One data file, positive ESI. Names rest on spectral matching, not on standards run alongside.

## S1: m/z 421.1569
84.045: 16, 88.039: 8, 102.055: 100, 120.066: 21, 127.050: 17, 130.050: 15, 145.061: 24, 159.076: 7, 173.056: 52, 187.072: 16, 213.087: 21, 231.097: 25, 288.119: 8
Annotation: Fragments: 231.097 C9H15N2O5+, 213.087 C9H13N2O4+, 173.056 C6H9N2O4+, 145.061 C5H9N2O3+, 120.066 C4H10NO3+, 102.055 C4H8NO2+. Likely formula C15H24N4O10 ([M+H]+, ion C15H25N4O10+). Class: Polypeptides. RT 67 s.
Possible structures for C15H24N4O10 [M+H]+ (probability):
  CC(O)C(NC(=O)C(CCC(=O)O)NC(=O)CNC(=O)C(N)CC(=O)O)C(=O)O (in silico): 0.17
  something else: 0.83

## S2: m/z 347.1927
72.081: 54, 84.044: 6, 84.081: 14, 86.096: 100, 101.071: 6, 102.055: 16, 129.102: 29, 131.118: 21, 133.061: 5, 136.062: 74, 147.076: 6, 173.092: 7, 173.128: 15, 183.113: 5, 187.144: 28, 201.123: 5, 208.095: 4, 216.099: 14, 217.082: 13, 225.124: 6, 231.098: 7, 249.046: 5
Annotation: Fragment formulas: 187.144 C9H19N2O2+, 131.118 C6H15N2O+, 129.102 C6H13N2O+, 102.055 C4H8NO2+, 86.096 C5H12N+, 72.081 C4H10N+. Likely formula C14H26N4O6 ([M+H]+, ion C14H27N4O6+). Class: Polypeptides. RT 67 s.

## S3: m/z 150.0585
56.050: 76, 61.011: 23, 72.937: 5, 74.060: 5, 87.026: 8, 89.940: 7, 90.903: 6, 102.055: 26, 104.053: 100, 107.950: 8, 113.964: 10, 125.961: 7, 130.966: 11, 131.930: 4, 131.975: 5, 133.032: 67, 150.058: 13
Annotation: Fragments: 133.032 C5H9O2S+, 104.053 C4H10NS+, 102.055 C4H8NO2+, 56.050 C3H6N+. C5H11NO2S, seen as [M+H]+. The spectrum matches Methionine, CSCCC(N)C(=O)O (MSI level 2). Isomers are not excluded. Belongs to Organic acids and derivatives > Carboxylic acids and derivatives. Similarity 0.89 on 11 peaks. RT 67 s.

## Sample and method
Study organism: Mammalia
Acquired on: Q Exactive
Method: LC-MS/MS, Q Exactive, DDA
Extract: 50% methanol
Material: in vitro digested food
Study: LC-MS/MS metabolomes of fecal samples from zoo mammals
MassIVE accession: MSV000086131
